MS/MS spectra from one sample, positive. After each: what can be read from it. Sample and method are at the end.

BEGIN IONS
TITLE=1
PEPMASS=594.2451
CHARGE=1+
86.096 16 C5H12N+
110.071 9 C5H8N3+
127.087 5 C6H11N2O+
132.102 13 C6H14NO2+
138.055 100 C7H8NO2+
155.082 13 C7H11N2O2+
202.054 15 C8H12NO3S+
219.080 26
227.066 4 C9H11N2O5+
256.129 4 C11H18N3O4+
277.086 7
284.125 9 C12H18N3O5+
348.122 14 C13H22N3O6S+
358.161 6 C15H24N3O7+
376.172 7 C15H26N3O8+
392.112 4 C14H22N3O8S+
399.151 5 C16H23N4O8+
463.149 13 C17H27N4O9S+
END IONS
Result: Likely formula C23H39N5O11S ([M+H]+, ion C23H40N5O11S+). RT = 2.5 min

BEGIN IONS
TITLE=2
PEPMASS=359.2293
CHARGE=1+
69.070 4 C5H9+
70.065 54 C4H8N+
72.081 100 C4H10N+
84.044 4
84.081 16 C5H10N+
86.096 54 C5H12N+
110.071 7 C5H8N3+
115.087 5 C5H11N2O+
120.081 8 C8H10N+
129.102 50 C6H13N2O+
136.076 7 C8H10NO+
143.118 5 C7H15N2O+
157.098 6 C7H13N2O2+
171.113 13 C8H15N2O2+
189.124 11 C8H17N2O3+
212.140 4
217.135 5 C13H17N2O+
225.161 4
END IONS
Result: Likely formula C16H30N4O5 ([M+H]+, ion C16H31N4O5+). Class: Polypeptides. RT = 2.6 min.
Possible structures for C16H30N4O5 [M+H]+ (probability): CCC(C)C(N)C(=O)NCC(=O)NC(C(=O)NC(C)C(=O)O)C(C)C (in silico) (15%); CC(C)CC(N)C(=O)NCC(=O)NC(C(=O)NC(C)C(=O)O)C(C)C (in silico) (3%); other (82%)

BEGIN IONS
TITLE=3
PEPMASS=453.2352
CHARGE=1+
70.065 27 C4H8N+
72.081 6 C4H10N+
84.081 78 C5H10N+
110.071 13 C5H8N3+
116.071 23 C5H10NO2+
128.071 6 C6H10NO2+
129.102 4 C6H13N2O+
153.139 95 C9H17N2+
181.134 66 C10H17N2O+
209.129 100 C11H17N2O2+
213.124 5 C10H17N2O3+
225.099 3
226.119 5 C10H16N3O3+
243.109 5 C9H15N4O4+
257.113 7 C11H17N2O5+
310.177 7 C15H24N3O4+
338.171 55 C16H24N3O5+
453.235 6 precursor
END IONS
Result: Likely formula C21H32N4O7 ([M+H]+, ion C21H33N4O7+). Class: Polypeptides. RT = 2.6 min

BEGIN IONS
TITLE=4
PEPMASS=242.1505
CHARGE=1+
58.065 5 C3H8N+
69.070 3
70.065 5 C4H8N+
72.081 3
84.044 63 C4H6NO+
84.081 2
86.096 100 C5H12N+
126.128 2
129.066 6 C5H9N2O2+
129.102 2
141.066 3
197.129 17 C10H17N2O2+ (loss of CH3NO)
225.124 5 C11H17N2O3+ (loss of NH3)
END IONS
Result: Ion formula C11H20N3O3+; adduct and structure open. Class: Carboxylic acids and derivatives. May be an in-source fragment. RT = 2.6 min

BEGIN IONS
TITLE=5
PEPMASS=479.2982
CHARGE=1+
70.065 55 C4H8N+
84.081 7 C5H10N+
86.097 19 C5H12N+
110.071 100 C5H8N3+
129.102 13 C6H13N2O+
156.077 18 C6H10N3O2+
166.061 6 C7H8N3O2+
183.150 10 C10H19N2O+
199.181 6 C11H23N2O+
217.119 13
226.119 7 C10H16N3O3+
229.155 8 C11H21N2O3+
235.119 35 C11H15N4O2+
251.151 11 C12H19N4O2+
253.130 21 C11H17N4O3+
346.224 8 C18H28N5O2+
364.235 29 C18H30N5O3+
479.298 7 precursor
END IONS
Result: Likely formula C23H38N6O5 ([M+H]+, ion C23H39N6O5+). Class: Polypeptides. RT = 2.6 min

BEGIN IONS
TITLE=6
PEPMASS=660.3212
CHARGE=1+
84.044 19 C4H6NO+
86.096 34 C5H12N+
129.066 29 C5H9N2O2+
129.102 23 C6H13N2O+
133.061 55 C4H9N2O3+
171.113 18 C8H15N2O2+
198.088 23 C8H12N3O3+
216.098 21 C8H14N3O4+
241.082 20
244.093 100
258.109 29
259.093 28
276.120 24
374.120 29 C14H20N3O9+
391.147 52 C14H23N4O9+
490.215 19 C19H32N5O10+
513.266 17
660.323 27 precursor
END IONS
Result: Likely formula C27H45N7O12 ([M+H]+, ion C27H46N7O12+). Class: Polypeptides. RT = 2.5 min

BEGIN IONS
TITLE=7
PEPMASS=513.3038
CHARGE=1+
70.065 59 C4H8N+
72.081 6 C4H10N+
84.081 7 C5H10N+
86.097 14 C5H12N+
115.087 4
129.102 9 C6H13N2O+
167.082 5 C8H11N2O2+
170.045 4 C7H8NO4+
184.109 6 C8H14N3O2+
185.165 9 C10H21N2O+
187.072 7 C7H11N2O4+
204.098 17 C7H14N3O4+
212.104 32 C9H14N3O3+
238.119 5 C11H16N3O3+
244.166 5 C11H22N3O3+
284.125 18 C12H18N3O5+
286.177 3
301.151 100 C12H21N4O5+
END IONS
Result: Likely formula C23H40N6O7 ([M+H]+, ion C23H41N6O7+). RT = 2.5 min

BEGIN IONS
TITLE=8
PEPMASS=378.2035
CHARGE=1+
70.065 100 C4H8N+
71.069 22
72.081 11 C4H10N+
73.084 2
84.044 3
84.081 3
86.096 5 C5H12N+
98.060 2
110.071 6 C5H8N3+
129.102 3
136.076 3
169.134 6 C9H17N2O+
170.137 4
197.129 2
198.132 2
279.135 10 C14H19N2O4+ (loss of C5H9NO)
280.138 26
END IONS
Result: Likely formula C19H27N3O5 ([M+H]+, ion C19H28N3O5+). RT = 2.6 min

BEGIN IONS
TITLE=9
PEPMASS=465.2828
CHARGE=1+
70.065 17 C4H8N+
86.096 8 C5H12N+
110.071 77 C5H8N3+
126.128 10 C8H16N+
156.077 100 C6H10N3O2+
164.118 8 C9H14N3+
169.134 9 C9H17N2O+
183.150 58 C10H19N2O+
209.140 41 C10H17N4O+
211.144 82 C11H19N2O2+
235.119 10 C11H15N4O2+
237.135 38 C11H17N4O2+
255.146 11 C11H19N4O3+
310.213 29 C16H28N3O3+
332.209 24 C17H26N5O2+
350.219 16 C17H28N5O3+
352.198 7 C16H26N5O4+
465.282 21 precursor
END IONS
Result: Likely formula C22H36N6O5 ([M+H]+, ion C22H37N6O5+). RT = 2.5 min.
Possible structures for C22H36N6O5 [M+H]+ (probability): CCC(C)C(NC(=O)C1CCCN1)C(=O)NC(C(=O)NC(Cc1cnc[nH]1)C(=O)O)C(C)C (in silico) (18%); CC(C)CC(NC(=O)C1CCCN1)C(=O)NC(C(=O)NC(Cc1cnc[nH]1)C(=O)O)C(C)C (in silico) (5%); other (77%)

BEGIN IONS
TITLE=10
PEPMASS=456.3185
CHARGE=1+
70.065 100 C4H8N+
72.081 13 C4H10N+
84.081 53 C5H10N+
86.096 22 C5H12N+
129.102 76 C6H13N2O+
130.050 8 C5H8NO3+
147.077 17 C5H11N2O3+
169.134 49 C9H17N2O+
183.150 26 C10H19N2O+
197.129 28 C10H17N2O2+
211.145 8 C11H19N2O2+
226.156 34
229.156 9 C11H21N2O3+
246.182 9
260.162 8
328.225 11
339.241 8
456.320 13 precursor
END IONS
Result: Likely formula C22H41N5O5 ([M+H]+, ion C22H42N5O5+). RT = 2.6 min

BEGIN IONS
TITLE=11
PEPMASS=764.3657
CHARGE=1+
129.102 11 C6H13N2O+
147.113 11 C6H15N2O2+
178.050 10
195.077 9 C9H11N2O3+
196.061 22
213.088 12
217.134 59 C13H17N2O+
226.156 21 C11H20N3O2+
244.166 100 C11H22N3O3+
245.129 9 C14H17N2O2+
259.076 21
277.086 33
391.236 8
488.288 42
521.208 13 C24H33N4O7S+
682.357 13
700.367 41
764.365 93 precursor
END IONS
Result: Likely formula C35H53N7O10S ([M+H]+, ion C35H54N7O10S+). Class: Polypeptides. RT = 2.5 min.
Possible structures for C35H53N7O10S [M+H]+ (probability): CS(=O)CCC(NC(=O)C(N)CCC(=O)O)C(=O)N1CCCC1C(=O)NC(Cc1ccccc1)C(=O)N1CCCC1C(=O)NC(CCCCN)C(=O)O (in silico) (23%); other (77%)

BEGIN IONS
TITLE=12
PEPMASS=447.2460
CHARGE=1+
70.065 100 C4H8N+
72.081 93 C4H10N+
74.060 5 C3H8NO+
84.081 6 C5H10N+
86.096 70 C5H12N+
110.071 20 C5H8N3+
129.102 8 C6H13N2O+
138.055 39 C7H8NO2+
142.123 15 C8H16NO+
173.129 41 C8H17N2O2+
183.149 23 C10H19N2O+
187.144 26 C9H19N2O2+
197.129 26 C10H17N2O2+
201.124 13 C9H17N2O3+
215.139 16 C10H19N2O3+
229.155 60 C11H21N2O3+
233.114 37 C9H17N2O5+
296.197 10 C15H26N3O3+
END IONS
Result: Likely formula C19H34N4O8 ([M+H]+, ion C19H35N4O8+). RT = 2.5 min

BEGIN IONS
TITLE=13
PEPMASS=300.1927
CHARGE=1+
70.065 100 C4H8N+
86.096 3
141.102 13 C7H13N2O+
169.097 3
229.155 17 C11H21N2O3+ (loss of C3H5NO)
END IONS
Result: Likely formula C14H25N3O4 ([M+H]+, ion C14H26N3O4+). RT = 2.6 min.
Possible structures for C14H25N3O4 [M+H]+ (probability): Ala-Pro-Ile, CCC(C)C(NC(=O)C1CCCN1C(=O)C(C)N)C(=O)O (48%); Ala-Pro-Leu, CC(C)CC(NC(=O)C1CCCN1C(=O)C(C)N)C(=O)O (12%); other (40%)

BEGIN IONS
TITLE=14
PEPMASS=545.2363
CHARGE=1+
86.096 22 C5H12N+
125.071 93 C6H9N2O+
129.102 13 C6H13N2O+
130.050 15 C5H8NO3+
147.077 32 C5H11N2O3+
159.092 46 C10H11N2+
226.119 18 C10H16N3O3+
244.129 77 C10H18N3O4+
256.145 100 C15H18N3O+
262.104 30 C9H16N3O6+
284.140 100 C16H18N3O2+
285.087 15
332.146 13 C13H22N3O7+
333.148 16
345.177 27 C14H25N4O6+
399.166 31 C20H23N4O5+
448.183 12 C20H26N5O7+ (loss of C5H7NO)
545.234 26 precursor
END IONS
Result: Likely formula C25H32N6O8 ([M+H]+, ion C25H33N6O8+). Class: Polypeptides. RT = 2.5 min.
Possible structures for C25H32N6O8 [M+H]+ (probability): NC(=O)CCC(NC(=O)C(CC(=O)O)NC(=O)C(Cc1c[nH]c2ccccc12)NC(=O)C1CCCN1)C(=O)O (in silico) (21%); other (79%)

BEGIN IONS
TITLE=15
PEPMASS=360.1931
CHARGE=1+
70.065 100 C4H8N+
72.081 16 C4H10N+
86.097 3
91.054 2
98.060 9 C5H8NO+
119.049 3
136.076 40 C8H10NO+
150.103 2
169.134 29 C9H17N2O+
197.129 14 C10H17N2O2+
233.129 3
END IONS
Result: Ion formula C19H26N3O4+; adduct and structure open. Class: Carboxylic acids and derivatives. May be an in-source fragment. RT = 2.6 min

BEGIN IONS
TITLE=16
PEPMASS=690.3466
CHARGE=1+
115.087 9 C5H11N2O+
136.076 17 C8H10NO+
169.134 20 C9H17N2O+
183.149 20 C10H19N2O+
197.129 17 C10H17N2O2+
198.124 10 C9H16N3O2+
216.098 11 C8H14N3O4+
217.082 8 C8H13N2O5+
226.119 50 C10H16N3O3+
233.129 11 C13H17N2O2+
234.109 8 C8H16N3O5+
261.124 8 C14H17N2O3+
263.070 10 C17H11O3+
314.135 12
331.161 100
428.251 11
494.224 13 C22H32N5O8+
690.344 24 precursor
END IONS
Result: Likely formula C32H47N7O10 ([M+H]+, ion C32H48N7O10+). Class: Carboxylic acids and derivatives. RT = 2.6 min

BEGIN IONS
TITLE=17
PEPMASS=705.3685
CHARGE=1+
86.098 24
110.073 40
129.104 38
136.089 48
164.085 22
244.134 100
244.170 57
245.174 25
251.155 26
292.109 25
292.147 62 C15H19FN3O2+
314.178 26 C17H21FN5+
349.131 83
349.169 58 C25H21N2+
434.260 44
455.315 32
462.255 87
705.376 37 precursor
END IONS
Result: Formula C40H45FN8O3 ([M+H]+), rings plus double bonds: 22. No structure assigned. RT = 2.6 min

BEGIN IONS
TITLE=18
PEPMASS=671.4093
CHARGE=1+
84.044 3
84.081 9 C5H10N+
86.096 5 C5H12N+
101.071 3
106.050 4 C3H8NO3+
110.071 5 C5H8N3+
115.086 14 C5H11N2O+
129.102 16 C6H13N2O+
183.113 4
197.129 3
198.124 15 C9H16N3O2+
226.119 100 C10H16N3O3+
329.182 6
339.203 34
347.193 4
427.220 7 C19H31N4O7+
444.246 65 C19H34N5O7+
671.408 25 precursor
END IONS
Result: Likely formula C30H54N8O9 ([M+H]+, ion C30H55N8O9+). Class: Carboxylic acids and derivatives. RT = 2.5 min

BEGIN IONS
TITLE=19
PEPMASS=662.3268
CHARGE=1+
110.071 7 C5H8N3+
130.050 5 C5H8NO3+
147.076 20 C5H11N2O3+
221.104 10 C10H13N4O2+
227.103 5 C10H15N2O4+
244.130 87
249.099 37 C11H13N4O3+
260.114 6 C12H14N5O2+
278.126 27 C12H16N5O3+
306.121 100
357.213 5
373.199 10 C18H25N6O3+
391.210 40
401.194 4
419.205 78 C19H27N6O5+
516.256 3
662.326 24 precursor
END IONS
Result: Likely formula C29H43N9O9 ([M+H]+, ion C29H44N9O9+). RT = 2.5 min.
Possible structures for C29H43N9O9 [M+H]+ (probability): CC(C)CC(NC(=O)CNC(=O)C(Cc1cnc[nH]1)NC(=O)C1CCC(=O)N1)C(=O)N1CCCC1C(=O)NC(CCC(N)=O)C(=O)O (in silico) (12%); CCC(C)C(NC(=O)CNC(=O)C(Cc1cnc[nH]1)NC(=O)C1CCC(=O)N1)C(=O)N1CCCC1C(=O)NC(CCC(N)=O)C(=O)O (in silico) (9%); other (79%)

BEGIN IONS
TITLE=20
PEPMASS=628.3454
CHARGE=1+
84.081 4
86.097 5 C5H12N+
110.071 28 C5H8N3+
129.102 6 C6H13N2O+
136.076 10 C8H10NO+
156.077 100 C6H10N3O2+
183.150 12 C10H19N2O+
211.145 4 C11H19N2O2+
235.145 10 C13H19N2O2+
239.151 5 C11H19N4O2+
251.151 2
260.125 3
263.140 5 C14H19N2O3+
269.162 12 C12H21N4O3+
279.146 4 C13H19N4O3+
348.204 4
366.214 63 C17H28N5O4+
628.353 9 precursor
END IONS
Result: Likely formula C31H45N7O7 ([M+H]+, ion C31H46N7O7+). RT = 2.6 min

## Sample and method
Species: Escherichia coli
Instrument: Orbitrap ID-X
Sample: medium: LB; method: Orbitrap ID-X LC-MS/MS; extract: XAD resin
Dataset: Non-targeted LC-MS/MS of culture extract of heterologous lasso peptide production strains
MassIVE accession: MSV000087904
